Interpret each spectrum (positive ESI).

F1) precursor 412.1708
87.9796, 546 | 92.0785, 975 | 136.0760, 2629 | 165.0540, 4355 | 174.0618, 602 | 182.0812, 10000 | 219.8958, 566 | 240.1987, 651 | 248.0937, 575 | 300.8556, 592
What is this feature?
Likely formula C18H25N3O8 ([M+H]+, ion C18H26N3O8+). Estimated probability 0.92. Eluted at 312 s.
Assigned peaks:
- m/z 136.0760 C8H10NO+
- m/z 165.0540 C9H9O3+
- m/z 182.0812 C9H12NO3+
Candidates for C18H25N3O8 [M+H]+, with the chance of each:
- 10% Glu-Thr-Tyr, CC(O)C(NC(=O)C(N)CCC(=O)O)C(=O)NC(Cc1ccc(O)cc1)C(=O)O
- 90% none of these

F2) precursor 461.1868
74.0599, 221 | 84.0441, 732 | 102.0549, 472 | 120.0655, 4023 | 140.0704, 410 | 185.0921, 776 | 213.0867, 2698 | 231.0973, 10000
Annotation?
The ion is C18H29N4O10+. Likely class: Carboxylic acids and derivatives. Estimated probability 0.97. Eluted at 314 s.
Assigned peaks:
- m/z 84.0441 C4H6NO+
- m/z 102.0549 C4H8NO2+
- m/z 120.0655 C4H10NO3+
- m/z 140.0704 C7H10NO2+
- m/z 185.0921 C8H13N2O3+
- m/z 213.0867 C9H13N2O4+
- m/z 231.0973 C9H15N2O5+

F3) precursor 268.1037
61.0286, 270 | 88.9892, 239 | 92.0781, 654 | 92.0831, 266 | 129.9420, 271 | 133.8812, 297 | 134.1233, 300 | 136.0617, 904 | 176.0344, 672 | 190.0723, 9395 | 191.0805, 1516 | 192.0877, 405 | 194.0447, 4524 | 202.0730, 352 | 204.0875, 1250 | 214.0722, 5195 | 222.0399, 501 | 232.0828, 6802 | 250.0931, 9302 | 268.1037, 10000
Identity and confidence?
Likely formula C10H13N5O4 ([M+H]+, ion C10H14N5O4+). Estimated probability 0.99. Eluted at 292 s.
Assigned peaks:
- m/z 136.0617 C5H6N5+
- m/z 190.0723 C8H8N5O+
- m/z 192.0877 C8H10N5O+
- m/z 204.0875 C9H10N5O+
- m/z 214.0722 C10H8N5O+
- m/z 232.0828 C10H10N5O2+
- m/z 250.0931 C10H12N5O3+
- m/z 268.1037 precursor
Candidates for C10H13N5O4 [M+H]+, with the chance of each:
- 33% Formycin-A, Nc1ncnc2c(C3OC(CO)C(O)C3O)n[nH]c12
- 18% 2-(6-amino-3H-purin-2-yl)-5-(hydroxymethyl)oxolane-3,4-diol, Nc1nc(C2OC(CO)C(O)C2O)[nH]c2ncnc1-2
- 3% 2-(6-amino-7H-purin-2-yl)-5-(hydroxymethyl)oxolane-2,3-diol, Nc1nc(C2(O)OC(CO)CC2O)nc2nc[nH]c12
- 3% 2-(6-amino-7H-purin-2-yl)oxane-3,4,5-triol, Nc1nc(C2OCC(O)C(O)C2O)nc2nc[nH]c12
- 43% none of these

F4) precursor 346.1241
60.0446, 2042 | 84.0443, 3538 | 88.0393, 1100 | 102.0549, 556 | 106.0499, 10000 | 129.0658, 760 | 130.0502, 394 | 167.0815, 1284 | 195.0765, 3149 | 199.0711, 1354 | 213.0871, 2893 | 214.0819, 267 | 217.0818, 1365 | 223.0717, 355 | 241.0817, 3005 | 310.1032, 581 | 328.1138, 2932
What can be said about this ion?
The ion is C13H20N3O8+. Estimated probability 1.00. Eluted at 305 s.
Assigned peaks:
- m/z 60.0446 C2H6NO+
- m/z 84.0443 C4H6NO+
- m/z 88.0393 C3H6NO2+
- m/z 102.0549 C4H8NO2+
- m/z 106.0499 C3H8NO3+
- m/z 129.0658 C5H9N2O2+
- m/z 167.0815 C8H11N2O2+
- m/z 195.0765 C9H11N2O3+
- m/z 199.0711 C8H11N2O4+
- m/z 213.0871 C9H13N2O4+
- m/z 217.0818 C8H13N2O5+
- m/z 241.0817 C10H13N2O5+
- m/z 310.1032 C13H16N3O6+
- m/z 328.1138 C13H18N3O7+
Candidates, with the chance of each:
- 16% Glu-Glu-Ser, NC(CCC(=O)O)C(=O)NC(CCC(=O)O)C(=O)NC(CO)C(=O)O as [M+H-H2O]+
- 5% O=C(O)CCC(NC(=O)C1CCC(=O)N1)C(=O)NC(CO)C(=O)O as [M+H]+ (in silico)
- 79% none of these

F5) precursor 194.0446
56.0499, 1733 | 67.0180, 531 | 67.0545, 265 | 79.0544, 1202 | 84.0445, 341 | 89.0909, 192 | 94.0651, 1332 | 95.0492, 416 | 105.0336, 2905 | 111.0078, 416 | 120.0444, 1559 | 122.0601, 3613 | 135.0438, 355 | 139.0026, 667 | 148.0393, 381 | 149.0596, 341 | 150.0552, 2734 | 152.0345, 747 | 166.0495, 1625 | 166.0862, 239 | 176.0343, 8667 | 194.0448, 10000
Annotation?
The ion is C9H8NO4+. Estimated probability 0.99. Eluted at 288 s.
Assigned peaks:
- m/z 67.0180 C4H3O+
- m/z 79.0544 C6H7+
- m/z 94.0651 C6H8N+
- m/z 95.0492 C6H7O+
- m/z 105.0336 C7H5O+
- m/z 111.0078 C5H3O3+
- m/z 120.0444 C7H6NO+
- m/z 122.0601 C7H8NO+
- m/z 135.0438 C8H7O2+
- m/z 148.0393 C8H6NO2+
- m/z 150.0552 C8H8NO2+
- m/z 152.0345 C7H6NO3+
- m/z 166.0495 C8H8NO3+
- m/z 176.0343 C9H6NO3+
- m/z 194.0448 precursor

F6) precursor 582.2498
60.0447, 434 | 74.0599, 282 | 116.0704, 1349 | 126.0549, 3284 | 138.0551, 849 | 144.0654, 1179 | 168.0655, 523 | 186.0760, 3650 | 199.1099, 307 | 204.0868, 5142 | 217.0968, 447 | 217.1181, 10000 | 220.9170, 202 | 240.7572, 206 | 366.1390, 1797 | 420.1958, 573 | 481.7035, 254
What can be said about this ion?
Likely formula C23H39N3O14 ([M+H]+, ion C23H40N3O14+). Likely class: Organooxygen compounds. Estimated probability 0.96. Eluted at 308 s.
Assigned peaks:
- m/z 60.0447 C2H6NO+
- m/z 116.0704 C5H10NO2+
- m/z 126.0549 C6H8NO2+
- m/z 138.0551 C7H8NO2+
- m/z 144.0654 C6H10NO3+
- m/z 168.0655 C8H10NO3+
- m/z 186.0760 C8H12NO4+
- m/z 204.0868 C8H14NO5+
- m/z 217.0968 C12H13N2O2+
- m/z 217.1181 C9H17N2O4+
- m/z 366.1390 C14H24NO10+
Candidates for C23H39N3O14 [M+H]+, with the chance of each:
- 16% CC(=O)NC1C(OC(C)C(N)C(=O)N2CCCC2C(=O)O)OC(CO)C(O)C1OC1OC(CO)C(O)C(O)C1O (in silico)
- 84% none of these

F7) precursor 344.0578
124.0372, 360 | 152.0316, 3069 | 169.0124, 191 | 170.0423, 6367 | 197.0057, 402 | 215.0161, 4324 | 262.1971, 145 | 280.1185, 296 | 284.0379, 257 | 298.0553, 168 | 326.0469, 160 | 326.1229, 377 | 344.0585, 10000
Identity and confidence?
Likely formula C11H15NO10 ([M+Na]+, ion C11H15NNaO10+). Likely class: Carboxylic acids and derivatives. Estimated probability 0.97. Eluted at 296 s.
Assigned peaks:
- m/z 124.0372 C4H7NNaO2+
- m/z 152.0316 C5H7NNaO3+
- m/z 170.0423 C5H9NNaO4+
- m/z 197.0057 C6H6NaO6+
- m/z 215.0161 C6H8NaO7+
- m/z 284.0379 C9H11NNaO8+
- m/z 344.0585 precursor
Candidates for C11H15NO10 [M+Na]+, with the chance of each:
- 16% O=C(O)CCC(NC(=O)CC(O)(CC(=O)O)C(=O)O)C(=O)O
- 5% O=C(O)CCC(NC(=O)C(O)(CC(=O)O)CC(=O)O)C(=O)O
- 5% NC(CCC(=O)OC(CC(=O)O)(CC(=O)O)C(=O)O)C(=O)O
- 4% NC(CCC(=O)O)C(=O)OC(CC(=O)O)(CC(=O)O)C(=O)O
- 70% none of these

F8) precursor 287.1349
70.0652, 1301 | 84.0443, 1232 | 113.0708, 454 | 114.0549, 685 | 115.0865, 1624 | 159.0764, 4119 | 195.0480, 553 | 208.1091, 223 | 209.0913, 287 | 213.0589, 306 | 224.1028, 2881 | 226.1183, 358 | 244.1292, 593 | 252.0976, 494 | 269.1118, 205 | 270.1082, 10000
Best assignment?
Likely formula C11H18N4O5 ([M+H]+, ion C11H19N4O5+). Likely class: Carboxylic acids and derivatives. Estimated probability 0.94. Eluted at 289 s.
Assigned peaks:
- m/z 70.0652 C4H8N+
- m/z 84.0443 C4H6NO+
- m/z 113.0708 C5H9N2O+
- m/z 114.0549 C5H8NO2+
- m/z 115.0865 C5H11N2O+
- m/z 159.0764 C6H11N2O3+
- m/z 224.1028 C10H14N3O3+
- m/z 244.1292 C10H18N3O4+
- m/z 252.0976 C11H14N3O4+
- m/z 270.1082 C11H16N3O5+
Candidates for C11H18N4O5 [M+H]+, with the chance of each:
- 17% NC(=O)NCCCC(NC(=O)C1CCC(=O)N1)C(=O)O (in silico)
- 83% none of these

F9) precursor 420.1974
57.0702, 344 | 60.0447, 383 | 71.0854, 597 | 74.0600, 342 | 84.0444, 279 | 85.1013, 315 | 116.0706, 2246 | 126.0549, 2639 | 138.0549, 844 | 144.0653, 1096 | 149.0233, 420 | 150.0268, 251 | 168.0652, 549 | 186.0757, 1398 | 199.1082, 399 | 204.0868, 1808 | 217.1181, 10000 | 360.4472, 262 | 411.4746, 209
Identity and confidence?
Likely formula C17H29N3O9 ([M+H]+, ion C17H30N3O9+). Likely class: Organooxygen compounds. Estimated probability 0.99. Eluted at 291 s.
Assigned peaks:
- m/z 71.0854 C5H11+
- m/z 116.0706 C5H10NO2+
- m/z 126.0549 C6H8NO2+
- m/z 138.0549 C7H8NO2+
- m/z 144.0653 C6H10NO3+
- m/z 149.0233 C8H5O3+
- m/z 168.0652 C8H10NO3+
- m/z 186.0757 C8H12NO4+
- m/z 204.0868 C8H14NO5+
- m/z 217.1181 C9H17N2O4+
Candidates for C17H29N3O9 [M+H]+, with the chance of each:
- 20% CC(=O)NC1C(OC(C)C(N)C(=O)N2CCCC2C(=O)O)OC(CO)C(O)C1O (in silico)
- 80% none of these

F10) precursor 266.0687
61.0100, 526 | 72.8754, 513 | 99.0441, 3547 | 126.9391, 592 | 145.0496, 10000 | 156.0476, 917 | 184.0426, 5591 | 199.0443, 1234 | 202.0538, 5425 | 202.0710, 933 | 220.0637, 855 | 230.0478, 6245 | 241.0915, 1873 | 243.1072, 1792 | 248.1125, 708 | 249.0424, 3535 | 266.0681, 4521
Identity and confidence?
Tentative composition C9H16NO6S+. Estimated probability 0.82. Eluted at 307 s.
Assigned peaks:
- m/z 61.0100 C2H5S+
- m/z 99.0441 C5H7O2+
- m/z 145.0496 C6H9O4+
- m/z 156.0476 C7H10NOS+
- m/z 184.0426 C8H10NO2S+
- m/z 202.0538 C8H12NO3S+
- m/z 202.0710 C8H12NO5+
- m/z 220.0637 C8H14NO4S+
- m/z 230.0478 C9H12NO4S+
- m/z 249.0424 C9H13O6S+
- m/z 266.0681 precursor

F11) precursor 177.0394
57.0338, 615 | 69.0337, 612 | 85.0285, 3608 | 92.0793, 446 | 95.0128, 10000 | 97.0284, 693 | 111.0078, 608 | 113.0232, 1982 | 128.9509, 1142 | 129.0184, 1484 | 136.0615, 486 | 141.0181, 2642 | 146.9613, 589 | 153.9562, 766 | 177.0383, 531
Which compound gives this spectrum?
Putatively Ascorbic acid (C6H8O6, [M+H]+): OC1=C(O)C(=O)OC1C(O)CO Ambiguous: OCC(O)c1oc(O)c(O)c1O fits too. Compound class: Organoheterocyclic compounds > Dihydrofurans. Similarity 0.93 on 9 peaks. Eluted at 287 s.
Assigned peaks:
- m/z 57.0338 C3H5O+
- m/z 69.0337 C4H5O+
- m/z 85.0285 C4H5O2+
- m/z 95.0128 C5H3O2+
- m/z 97.0284 C5H5O2+
- m/z 111.0078 C5H3O3+
- m/z 113.0232 C5H5O3+
- m/z 129.0184 C5H5O4+
- m/z 141.0181 C6H5O4+
- m/z 177.0383 precursor

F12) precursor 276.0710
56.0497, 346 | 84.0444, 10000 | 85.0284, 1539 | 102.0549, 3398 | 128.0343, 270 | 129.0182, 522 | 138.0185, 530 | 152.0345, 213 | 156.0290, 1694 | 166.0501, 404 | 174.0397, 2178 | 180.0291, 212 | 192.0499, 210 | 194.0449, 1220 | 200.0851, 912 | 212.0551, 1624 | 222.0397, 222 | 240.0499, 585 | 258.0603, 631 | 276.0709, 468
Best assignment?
The ion is C10H14NO8+. Likely class: Carboxylic acids and derivatives. Estimated probability 1.00. Eluted at 290 s.
Assigned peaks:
- m/z 84.0444 C4H6NO+
- m/z 85.0284 C4H5O2+
- m/z 102.0549 C4H8NO2+
- m/z 129.0182 C5H5O4+
- m/z 138.0185 C6H4NO3+
- m/z 156.0290 C6H6NO4+
- m/z 166.0501 C8H8NO3+
- m/z 174.0397 C6H8NO5+
- m/z 194.0449 C9H8NO4+
- m/z 212.0551 C9H10NO5+
- m/z 240.0499 C10H10NO6+
- m/z 258.0603 C10H12NO7+
- m/z 276.0709 precursor

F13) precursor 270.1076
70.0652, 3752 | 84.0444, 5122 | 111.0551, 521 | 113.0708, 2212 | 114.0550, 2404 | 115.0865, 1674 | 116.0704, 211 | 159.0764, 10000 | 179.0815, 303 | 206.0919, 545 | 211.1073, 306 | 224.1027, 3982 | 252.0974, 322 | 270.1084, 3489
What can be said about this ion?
The ion is C11H16N3O5+. Likely class: Carboxylic acids and derivatives. Estimated probability 0.99. Eluted at 291 s.
Assigned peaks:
- m/z 70.0652 C4H8N+
- m/z 84.0444 C4H6NO+
- m/z 111.0551 C5H7N2O+
- m/z 113.0708 C5H9N2O+
- m/z 114.0550 C5H8NO2+
- m/z 115.0865 C5H11N2O+
- m/z 159.0764 C6H11N2O3+
- m/z 206.0919 C10H12N3O2+
- m/z 224.1027 C10H14N3O3+
- m/z 270.1084 precursor

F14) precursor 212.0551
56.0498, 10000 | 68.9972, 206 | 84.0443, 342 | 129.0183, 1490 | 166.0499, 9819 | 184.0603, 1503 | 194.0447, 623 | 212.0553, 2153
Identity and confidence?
The ion is C9H10NO5+. Likely class: Carboxylic acids and derivatives. Estimated probability 0.99. Possibly an in-source product of F12. Eluted at 288 s.
Assigned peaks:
- m/z 56.0498 C3H6N+
- m/z 129.0183 C5H5O4+
- m/z 166.0499 C8H8NO3+
- m/z 184.0603 C8H10NO4+
- m/z 194.0447 C9H8NO4+
- m/z 212.0553 precursor

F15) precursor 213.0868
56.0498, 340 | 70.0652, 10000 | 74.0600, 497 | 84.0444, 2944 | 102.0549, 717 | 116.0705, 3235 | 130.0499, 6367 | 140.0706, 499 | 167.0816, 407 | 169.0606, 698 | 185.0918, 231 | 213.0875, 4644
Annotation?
The ion is C9H13N2O4+. Likely class: Carboxylic acids and derivatives. Estimated probability 0.99. Eluted at 315 s.
Assigned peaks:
- m/z 70.0652 C4H8N+
- m/z 74.0600 C3H8NO+
- m/z 84.0444 C4H6NO+
- m/z 102.0549 C4H8NO2+
- m/z 116.0705 C5H10NO2+
- m/z 130.0499 C5H8NO3+
- m/z 140.0706 C7H10NO2+
- m/z 167.0816 C8H11N2O2+
- m/z 169.0606 C7H9N2O3+
- m/z 213.0875 precursor

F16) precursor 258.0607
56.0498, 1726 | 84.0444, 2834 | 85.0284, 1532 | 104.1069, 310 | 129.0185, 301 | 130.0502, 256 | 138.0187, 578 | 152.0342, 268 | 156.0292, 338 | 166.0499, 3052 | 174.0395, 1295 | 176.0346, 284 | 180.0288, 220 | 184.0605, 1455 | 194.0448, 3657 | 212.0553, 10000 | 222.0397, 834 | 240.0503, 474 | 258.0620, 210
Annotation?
The ion is C10H12NO7+. Likely class: Carboxylic acids and derivatives. Estimated probability 1.00. Eluted at 288 s.
Assigned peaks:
- m/z 56.0498 C3H6N+
- m/z 84.0444 C4H6NO+
- m/z 85.0284 C4H5O2+
- m/z 138.0187 C6H4NO3+
- m/z 166.0499 C8H8NO3+
- m/z 174.0395 C6H8NO5+
- m/z 184.0605 C8H10NO4+
- m/z 194.0448 C9H8NO4+
- m/z 212.0553 C9H10NO5+
- m/z 222.0397 C10H8NO5+
- m/z 240.0503 C10H10NO6+
- m/z 258.0620 precursor

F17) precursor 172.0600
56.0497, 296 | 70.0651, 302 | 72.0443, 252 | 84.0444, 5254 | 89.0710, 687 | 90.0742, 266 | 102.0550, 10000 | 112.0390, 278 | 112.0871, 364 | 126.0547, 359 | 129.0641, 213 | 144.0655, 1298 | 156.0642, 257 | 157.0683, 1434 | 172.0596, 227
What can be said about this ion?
The ion is C7H10NO4+. Likely class: Carboxylic acids and derivatives. Estimated probability 1.00. Eluted at 302 s.
Assigned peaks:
- m/z 84.0444 C4H6NO+
- m/z 102.0550 C4H8NO2+
- m/z 144.0655 C6H10NO3+
- m/z 172.0596 precursor

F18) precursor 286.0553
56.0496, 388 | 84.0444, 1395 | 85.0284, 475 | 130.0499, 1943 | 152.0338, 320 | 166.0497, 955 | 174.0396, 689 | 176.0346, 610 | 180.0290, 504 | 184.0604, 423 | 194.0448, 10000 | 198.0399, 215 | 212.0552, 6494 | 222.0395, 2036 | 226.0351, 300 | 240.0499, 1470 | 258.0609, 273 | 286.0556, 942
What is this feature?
The ion is C11H12NO8+. Likely class: Carboxylic acids and derivatives. Estimated probability 0.99. Eluted at 285 s.
Assigned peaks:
- m/z 84.0444 C4H6NO+
- m/z 85.0284 C4H5O2+
- m/z 130.0499 C5H8NO3+
- m/z 166.0497 C8H8NO3+
- m/z 174.0396 C6H8NO5+
- m/z 176.0346 C9H6NO3+
- m/z 180.0290 C8H6NO4+
- m/z 184.0604 C8H10NO4+
- m/z 194.0448 C9H8NO4+
- m/z 212.0552 C9H10NO5+
- m/z 222.0395 C10H8NO5+
- m/z 240.0499 C10H10NO6+
- m/z 286.0556 precursor
Candidates, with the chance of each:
- 8% 2-(4-carboxy-2,6-dioxo-3H-pyridin-1-yl)pentanedioic acid, O=C(O)CCC(C(=O)O)N1C(=O)C=C(C(=O)O)CC1=O as [M+H]+
- 6% O=C(O)CCC(C(=O)O)N1C(=O)CC(O)(CC(=O)O)C1=O as [M+H-H2O]+
- 86% none of these

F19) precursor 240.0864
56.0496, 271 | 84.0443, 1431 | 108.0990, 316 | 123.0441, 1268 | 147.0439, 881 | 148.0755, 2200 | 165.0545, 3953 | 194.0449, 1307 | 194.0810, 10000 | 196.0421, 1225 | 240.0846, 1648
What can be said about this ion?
Likely formula C11H13NO5 ([M+H]+, ion C11H14NO5+). Likely class: Carboxylic acids and derivatives. Estimated probability 0.97. Eluted at 307 s.
Assigned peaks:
- m/z 84.0443 C4H6NO+
- m/z 123.0441 C7H7O2+
- m/z 147.0439 C9H7O2+
- m/z 148.0755 C9H10NO+
- m/z 165.0545 C9H9O3+
- m/z 194.0449 C9H8NO4+
- m/z 194.0810 C10H12NO3+
- m/z 240.0846 precursor
Candidates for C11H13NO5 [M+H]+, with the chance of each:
- 21% 2-(carboxymethylamino)-3-(4-hydroxyphenyl)propanoic acid, O=C(O)CNC(Cc1ccc(O)cc1)C(=O)O
- 79% none of these

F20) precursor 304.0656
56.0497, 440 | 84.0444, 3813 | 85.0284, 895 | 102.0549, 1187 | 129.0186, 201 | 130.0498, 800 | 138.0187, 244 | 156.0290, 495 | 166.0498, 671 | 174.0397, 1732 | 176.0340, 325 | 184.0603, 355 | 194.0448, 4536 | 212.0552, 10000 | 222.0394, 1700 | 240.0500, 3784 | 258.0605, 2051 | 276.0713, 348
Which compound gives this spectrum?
The ion is C11H14NO9+. Likely class: Carboxylic acids and derivatives. Estimated probability 1.00. Eluted at 290 s.
Assigned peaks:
- m/z 56.0497 C3H6N+
- m/z 84.0444 C4H6NO+
- m/z 85.0284 C4H5O2+
- m/z 102.0549 C4H8NO2+
- m/z 130.0498 C5H8NO3+
- m/z 156.0290 C6H6NO4+
- m/z 166.0498 C8H8NO3+
- m/z 174.0397 C6H8NO5+
- m/z 194.0448 C9H8NO4+
- m/z 212.0552 C9H10NO5+
- m/z 222.0394 C10H8NO5+
- m/z 240.0500 C10H10NO6+
- m/z 258.0605 C10H12NO7+
Candidates, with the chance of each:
- 16% O=C(O)CCC(C(=O)O)N1C(=O)CC(O)(CC(=O)O)C1=O as [M+H]+
- 7% O=C(O)CCC(NC(=O)CC(O)(CC(=O)O)C(=O)O)C(=O)O as [M+H-H2O]+
- 77% none of these

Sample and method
Sample origin: Homo sapiens
Material: meconium
Method: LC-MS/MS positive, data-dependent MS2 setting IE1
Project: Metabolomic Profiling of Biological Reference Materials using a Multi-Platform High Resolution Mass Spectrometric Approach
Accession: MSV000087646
